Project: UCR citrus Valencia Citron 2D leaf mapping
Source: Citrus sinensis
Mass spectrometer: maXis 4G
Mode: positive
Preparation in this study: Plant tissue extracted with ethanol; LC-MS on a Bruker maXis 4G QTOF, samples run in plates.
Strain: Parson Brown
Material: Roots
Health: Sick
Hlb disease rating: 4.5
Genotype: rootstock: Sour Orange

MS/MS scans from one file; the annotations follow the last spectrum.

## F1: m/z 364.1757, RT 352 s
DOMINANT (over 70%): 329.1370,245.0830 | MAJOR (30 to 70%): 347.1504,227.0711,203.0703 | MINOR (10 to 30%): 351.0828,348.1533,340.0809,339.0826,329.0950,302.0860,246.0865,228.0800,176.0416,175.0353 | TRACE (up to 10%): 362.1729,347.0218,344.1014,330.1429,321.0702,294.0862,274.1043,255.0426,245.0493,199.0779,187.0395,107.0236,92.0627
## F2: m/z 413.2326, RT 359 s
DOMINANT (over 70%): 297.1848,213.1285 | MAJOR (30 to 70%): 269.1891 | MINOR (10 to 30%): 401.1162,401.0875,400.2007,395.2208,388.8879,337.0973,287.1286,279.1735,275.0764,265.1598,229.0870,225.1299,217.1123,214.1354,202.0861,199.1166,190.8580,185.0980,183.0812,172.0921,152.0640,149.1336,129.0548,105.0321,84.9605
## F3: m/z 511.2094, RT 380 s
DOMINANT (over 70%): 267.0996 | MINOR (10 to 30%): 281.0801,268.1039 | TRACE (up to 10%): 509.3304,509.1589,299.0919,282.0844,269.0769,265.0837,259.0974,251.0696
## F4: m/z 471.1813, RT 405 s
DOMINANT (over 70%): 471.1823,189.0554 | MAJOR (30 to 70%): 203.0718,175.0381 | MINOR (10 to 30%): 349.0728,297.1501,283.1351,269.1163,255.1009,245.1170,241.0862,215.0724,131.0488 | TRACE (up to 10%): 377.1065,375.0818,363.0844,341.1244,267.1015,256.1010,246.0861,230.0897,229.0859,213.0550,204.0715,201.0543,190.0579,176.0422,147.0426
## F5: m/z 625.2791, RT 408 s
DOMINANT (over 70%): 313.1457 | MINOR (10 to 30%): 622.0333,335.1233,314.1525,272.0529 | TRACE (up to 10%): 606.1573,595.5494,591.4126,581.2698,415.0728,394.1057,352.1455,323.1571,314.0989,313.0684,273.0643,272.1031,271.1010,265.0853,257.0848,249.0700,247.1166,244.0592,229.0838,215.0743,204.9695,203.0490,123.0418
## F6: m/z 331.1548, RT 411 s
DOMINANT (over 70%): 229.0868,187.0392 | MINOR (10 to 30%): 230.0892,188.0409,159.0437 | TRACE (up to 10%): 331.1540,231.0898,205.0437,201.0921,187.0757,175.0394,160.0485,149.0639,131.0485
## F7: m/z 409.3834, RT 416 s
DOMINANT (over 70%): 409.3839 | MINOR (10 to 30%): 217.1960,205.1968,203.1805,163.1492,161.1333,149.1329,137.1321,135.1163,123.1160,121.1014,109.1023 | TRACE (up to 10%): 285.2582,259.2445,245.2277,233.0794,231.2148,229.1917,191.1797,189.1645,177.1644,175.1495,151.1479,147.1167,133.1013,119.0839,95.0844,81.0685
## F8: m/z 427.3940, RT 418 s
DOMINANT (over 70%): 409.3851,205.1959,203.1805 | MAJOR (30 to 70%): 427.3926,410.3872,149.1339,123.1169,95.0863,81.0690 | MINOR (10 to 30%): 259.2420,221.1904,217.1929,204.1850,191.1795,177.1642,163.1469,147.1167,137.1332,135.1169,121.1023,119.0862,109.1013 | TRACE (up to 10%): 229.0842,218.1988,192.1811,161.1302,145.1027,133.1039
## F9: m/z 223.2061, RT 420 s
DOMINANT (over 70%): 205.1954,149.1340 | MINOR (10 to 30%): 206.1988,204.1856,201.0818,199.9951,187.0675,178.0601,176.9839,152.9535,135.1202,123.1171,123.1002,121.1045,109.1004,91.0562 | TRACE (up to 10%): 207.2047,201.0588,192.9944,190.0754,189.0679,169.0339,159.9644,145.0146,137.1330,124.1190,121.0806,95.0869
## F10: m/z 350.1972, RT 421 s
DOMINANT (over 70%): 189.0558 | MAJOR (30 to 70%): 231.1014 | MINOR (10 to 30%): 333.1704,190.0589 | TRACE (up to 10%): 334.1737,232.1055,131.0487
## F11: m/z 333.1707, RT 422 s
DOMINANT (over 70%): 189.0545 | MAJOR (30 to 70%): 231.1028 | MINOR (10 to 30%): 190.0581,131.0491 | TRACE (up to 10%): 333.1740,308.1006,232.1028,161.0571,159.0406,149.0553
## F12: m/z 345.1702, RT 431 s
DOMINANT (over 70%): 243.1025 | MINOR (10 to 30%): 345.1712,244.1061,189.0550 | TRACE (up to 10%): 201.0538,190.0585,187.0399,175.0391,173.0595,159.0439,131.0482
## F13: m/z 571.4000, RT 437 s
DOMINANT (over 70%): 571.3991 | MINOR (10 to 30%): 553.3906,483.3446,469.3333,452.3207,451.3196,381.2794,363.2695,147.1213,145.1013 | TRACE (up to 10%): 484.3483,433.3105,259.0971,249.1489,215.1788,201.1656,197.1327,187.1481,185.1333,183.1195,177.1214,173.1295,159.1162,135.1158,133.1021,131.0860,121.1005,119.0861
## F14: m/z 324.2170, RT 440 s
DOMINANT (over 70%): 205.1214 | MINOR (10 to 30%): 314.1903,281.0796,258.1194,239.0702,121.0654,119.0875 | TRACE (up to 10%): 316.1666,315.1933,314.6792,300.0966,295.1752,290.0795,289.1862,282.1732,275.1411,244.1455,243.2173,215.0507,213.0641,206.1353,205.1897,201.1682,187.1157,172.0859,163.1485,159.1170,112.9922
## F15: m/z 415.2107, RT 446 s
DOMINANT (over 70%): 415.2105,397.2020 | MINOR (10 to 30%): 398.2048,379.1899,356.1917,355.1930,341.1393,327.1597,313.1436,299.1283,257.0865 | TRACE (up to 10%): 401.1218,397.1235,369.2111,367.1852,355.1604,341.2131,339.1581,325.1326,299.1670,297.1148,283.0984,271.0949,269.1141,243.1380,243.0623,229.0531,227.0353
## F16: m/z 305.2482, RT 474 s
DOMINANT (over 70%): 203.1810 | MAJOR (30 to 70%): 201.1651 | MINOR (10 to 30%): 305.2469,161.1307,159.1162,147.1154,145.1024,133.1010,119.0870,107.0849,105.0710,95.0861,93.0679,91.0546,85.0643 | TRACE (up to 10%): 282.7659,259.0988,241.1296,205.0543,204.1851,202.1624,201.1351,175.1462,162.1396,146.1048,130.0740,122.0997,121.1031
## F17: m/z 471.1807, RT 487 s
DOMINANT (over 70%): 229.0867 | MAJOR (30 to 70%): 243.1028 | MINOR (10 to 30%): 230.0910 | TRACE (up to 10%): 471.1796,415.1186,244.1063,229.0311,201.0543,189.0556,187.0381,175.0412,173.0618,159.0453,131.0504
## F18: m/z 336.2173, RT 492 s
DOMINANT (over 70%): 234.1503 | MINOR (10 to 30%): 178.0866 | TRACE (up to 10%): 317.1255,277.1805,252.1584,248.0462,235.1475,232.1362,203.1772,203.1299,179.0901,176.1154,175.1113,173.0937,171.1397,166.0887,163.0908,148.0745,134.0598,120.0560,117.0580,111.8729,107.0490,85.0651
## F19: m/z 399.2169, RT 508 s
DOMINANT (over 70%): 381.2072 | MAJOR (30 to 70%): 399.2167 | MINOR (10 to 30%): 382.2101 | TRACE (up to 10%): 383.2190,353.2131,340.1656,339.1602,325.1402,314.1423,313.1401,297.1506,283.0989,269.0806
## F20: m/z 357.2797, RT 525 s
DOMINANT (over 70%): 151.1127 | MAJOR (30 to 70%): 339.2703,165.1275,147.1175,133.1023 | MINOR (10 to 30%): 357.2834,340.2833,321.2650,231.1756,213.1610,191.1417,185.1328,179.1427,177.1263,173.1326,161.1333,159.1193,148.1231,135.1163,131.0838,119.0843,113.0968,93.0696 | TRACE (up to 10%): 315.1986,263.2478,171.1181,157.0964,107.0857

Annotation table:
F1 (364.1757): Ion C19H26NO6+, likely [M+NH4]+ of C19H22O6; structure open. Class: Coumarins and derivatives.
Chance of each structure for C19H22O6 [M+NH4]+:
- 0.33 CC(C)CC(=O)OC1C(O)c2c(ccc3ccc(=O)oc23)OC1(C)C
- 0.08 CC(C)CC(=O)OC1c2c(ccc3ccc(=O)oc23)OC(C)(C)C1O
- 0.06 CCC(C)C(=O)OC1C(O)c2c(ccc3ccc(=O)oc23)OC1(C)C
- 0.03 CCC(C)C(=O)OC1c2c(ccc3ccc(=O)oc23)OC(C)(C)C1O
- 0.50 other
Peak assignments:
- 347.1504: C19H23O6+ (NH3 lost)
- 329.1370: C19H21O5+ (H2O + NH3 lost)
- 245.0830: C14H13O4+
- 203.0703: C12H11O3+
- 187.0395: C11H7O3+
F2 (413.2326): Ion formula C25H33O5+; adduct and structure open.
Peak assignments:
- 395.2208: C25H31O4+ (H2O lost)
- 297.1848: C20H25O2+
- 287.1286: C17H19O4+
- 279.1735: C20H23O+
- 269.1891: C19H25O+
- 265.1598: C19H21O+
- 229.0870: C14H13O3+
- 225.1299: C16H17O+
- 213.1285: C15H17O+
- 185.0980: C13H13O+
- 183.0812: C13H11O+
- 149.1336: C11H17+
- 129.0548: C6H9O3+
F3 (511.2094): Ion formula C30H32NaO6+; adduct and structure open.
Peak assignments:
- 269.0769: C14H14NaO4+
- 267.0996: C15H16NaO3+
- 265.0837: C15H14NaO3+
F4 (471.1813): Ion C29H27O6+, likely [M+H]+ of C29H26O6; structure open. Class: Coumarins and derivatives.
Peak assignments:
- 471.1823: precursor
- 377.1065: C22H17O6+ (C7H10 lost)
- 363.0844: C21H15O6+
- 349.0728: C20H13O6+
- 297.1501: C19H21O3+
- 283.1351: C18H19O3+
- 269.1163: C17H17O3+
- 267.1015: C17H15O3+
- 255.1009: C16H15O3+
- 245.1170: C15H17O3+
- 241.0862: C15H13O3+
- 229.0859: C14H13O3+
- 215.0724: C13H11O3+
- 213.0550: C13H9O3+
- 203.0718: C12H11O3+
- 201.0543: C12H9O3+
- 189.0554: C11H9O3+
- 175.0381: C10H7O3+
- 131.0488: C9H7O+
F5 (625.2791): Ion formula C38H41O8+; adduct and structure open.
Peak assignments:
- 313.1457: C19H21O4+
F6 (331.1548): Ion C19H23O5+, likely [M+H]+ of C19H22O5; structure open. Class: Coumarins and derivatives.
Chance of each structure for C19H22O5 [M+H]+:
- 0.22 columbianetin isovalerate, CC(C)CC(=O)OC(C)(C)C1Cc2c(ccc3ccc(=O)oc23)O1
- 0.08 CCC(C)C(=O)OC(C)(C)C1Cc2c(ccc3ccc(=O)oc23)O1
- 0.70 other
Peak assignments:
- 331.1540: precursor
- 229.0868: C14H13O3+
- 201.0921: C13H13O2+
- 187.0757: C12H11O2+
- 187.0392: C11H7O3+
- 175.0394: C10H7O3+
- 159.0437: C10H7O2+
- 131.0485: C9H7O+
F7 (409.3834): Ion formula C30H49+; adduct and structure open. May be an in-source fragment of F8.
Peak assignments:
- 409.3839: precursor
- 285.2582: C21H33+
- 259.2445: C19H31+
- 245.2277: C18H29+
- 217.1960: C16H25+
- 205.1968: C15H25+
- 203.1805: C15H23+
- 191.1797: C14H23+
- 189.1645: C14H21+
- 177.1644: C13H21+
- 175.1495: C13H19+
- 163.1492: C12H19+
- 161.1333: C12H17+
- 151.1479: C11H19+
- 149.1329: C11H17+
- 147.1167: C11H15+
- 137.1321: C10H17+
- 135.1163: C10H15+
- 133.1013: C10H13+
- 123.1160: C9H15+
- 121.1014: C9H13+
- 109.1023: C8H13+
- 95.0844: C7H11+
F8 (427.3940): Ion C30H51O+, likely [M+H]+ of C30H50O; structure open.
Peak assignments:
- 427.3926: precursor
- 409.3851: C30H49+ (H2O lost)
- 259.2420: C19H31+
- 221.1904: C15H25O+
- 205.1959: C15H25+
- 203.1805: C15H23+
- 191.1795: C14H23+
- 177.1642: C13H21+
- 149.1339: C11H17+
- 147.1167: C11H15+
- 145.1027: C11H13+
- 137.1332: C10H17+
- 135.1169: C10H15+
- 123.1169: C9H15+
- 121.1023: C9H13+
- 119.0862: C9H11+
- 109.1013: C8H13+
- 95.0863: C7H11+
- 81.0690: C6H9+
F9 (223.2061): Ion formula C15H27O+; adduct and structure open.
Chance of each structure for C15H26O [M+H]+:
- 0.14 Bisabolol, CC(C)=CCCC(C)(O)C1CC=C(C)CC1
- 0.09 nerolidol, C=CC(C)(O)CCC=C(C)CCC=C(C)C
- 0.77 other
Peak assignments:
- 205.1954: C15H25+ (H2O lost)
- 149.1340: C11H17+ (C4H10O lost)
- 137.1330: C10H17+ (C5H10O lost)
- 123.1171: C9H15+
- 109.1004: C8H13+
- 95.0869: C7H11+
F10 (350.1972): Ion C19H28NO5+, likely [M+NH4]+ of C19H24O5; structure open. Class: Coumarins and derivatives.
Peak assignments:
- 333.1704: C19H25O5+ (NH3 lost)
- 231.1014: C14H15O3+
- 189.0558: C11H9O3+
- 131.0487: C9H7O+
F11 (333.1707): Ion formula C19H25O5+; adduct and structure open. Another ion of the same compound would help confirm this.
Peak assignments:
- 333.1740: precursor
- 231.1028: C14H15O3+
- 189.0545: C11H9O3+
- 131.0491: C9H7O+
F12 (345.1702): Level 3: related to the [M+H]+ ion of [2-(7-methoxy-2-oxochromen-8-yl)-4-methylideneoxolan-3-yl] 3-methylbutanoate, C=C1COC(c2c(OC)ccc3ccc(=O)oc23)C1OC(=O)CC(C)C, with +H2 -O (-13.9793 Da). That gives C20H24O5 ([M+H]+). The link is tentative.
Peak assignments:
- 345.1712: precursor
- 243.1025: C15H15O3+
- 201.0538: C12H9O3+
- 189.0550: C11H9O3+
- 187.0399: C11H7O3+
- 175.0391: C10H7O3+
- 173.0595: C11H9O2+
- 159.0439: C10H7O2+
- 131.0482: C9H7O+
F13 (571.4000): Ion formula C35H55O6+; adduct and structure open.
Peak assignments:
- 571.3991: precursor
- 553.3906: C35H53O5+ (H2O lost)
- 483.3446: C31H47O4+ (C4H8O2 lost)
- 469.3333: C30H45O4+
- 451.3196: C30H43O3+
- 381.2794: C26H37O2+
- 363.2695: C26H35O+
- 259.0971: C15H15O4+
- 249.1489: C15H21O3+
- 215.1788: C16H23+
- 201.1656: C15H21+
- 197.1327: C15H17+
- 187.1481: C14H19+
- 185.1333: C14H17+
- 159.1162: C12H15+
- 145.1013: C11H13+
- 135.1158: C10H15+
- 133.1021: C10H13+
- 131.0860: C10H11+
- 121.1005: C9H13+
- 119.0861: C9H11+
F14 (324.2170): Ion formula C18H30NO4+; adduct and structure open.
Peak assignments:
- 282.1732: C15H24NO4+ (C3H6 lost)
- 205.1214: C13H17O2+
- 163.1485: C12H19+
- 159.1170: C12H15+
- 121.0654: C8H9O+
F15 (415.2107): Ion formula C24H31O6+; adduct and structure open.
Peak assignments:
- 415.2105: precursor
- 397.2020: C24H29O5+ (H2O lost)
- 379.1899: C24H27O4+ (2 H2O lost)
- 355.1930: C22H27O4+ (C2H4O2 lost)
- 341.2131: C22H29O3+ (C2H2O3 lost)
- 341.1393: C20H21O5+ (C4H10O lost)
- 339.1581: C21H23O4+ (C3H8O2 lost)
- 327.1597: C20H23O4+ (C4H8O2 lost)
- 313.1436: C19H21O4+
- 299.1670: C19H23O3+
- 299.1283: C18H19O4+
- 297.1148: C18H17O4+
- 283.0984: C17H15O4+
- 271.0949: C16H15O4+
- 243.1380: C16H19O2+
- 227.0353: C13H7O4+
F16 (305.2482): Ion formula C20H33O2+; adduct and structure open.
Peak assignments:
- 305.2469: precursor
- 203.1810: C15H23+
- 201.1651: C15H21+
- 159.1162: C12H15+
- 145.1024: C11H13+
- 133.1010: C10H13+
- 119.0870: C9H11+
- 107.0849: C8H11+
- 105.0710: C8H9+
- 95.0861: C7H11+
- 91.0546: C7H7+
- 85.0643: C5H9O+
F17 (471.1807): Ion formula C29H27O6+; adduct and structure open. Class: Coumarins and derivatives.
Peak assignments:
- 471.1796: precursor
- 243.1028: C15H15O3+
- 229.0867: C14H13O3+
- 201.0543: C12H9O3+
- 189.0556: C11H9O3+
- 187.0381: C11H7O3+
F18 (336.2173): Ion C19H30NO4+, likely [M+H]+ of C19H29NO4; structure open.
Peak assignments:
- 235.1475: C18H19+
- 234.1503: C14H20NO2+
- 203.1299: C10H19O4+
- 178.0866: C10H12NO2+
- 175.1113: C12H15O+
- 107.0490: C7H7O+
- 85.0651: C5H9O+
F19 (399.2169): Ion C24H31O5+, likely [M+H]+ of C24H30O5; structure open. Class: Coumarins and derivatives.
Peak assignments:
- 399.2167: precursor
- 381.2072: C24H29O4+ (H2O lost)
- 339.1602: C21H23O4+ (C3H8O lost)
- 283.0989: C17H15O4+
F20 (357.2797): Ion formula C24H37O2+; adduct and structure open.
Peak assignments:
- 357.2834: precursor
- 339.2703: C24H35O+ (H2O lost)
- 231.1756: C16H23O+
- 185.1328: C14H17+
- 179.1427: C12H19O+
- 177.1263: C12H17O+
- 173.1326: C13H17+
- 171.1181: C13H15+
- 165.1275: C11H17O+
- 161.1333: C12H17+
- 151.1127: C10H15O+
- 147.1175: C11H15+
- 135.1163: C10H15+
- 133.1023: C10H13+
- 113.0968: C7H13O+
- 107.0857: C8H11+
- 93.0696: C7H9+
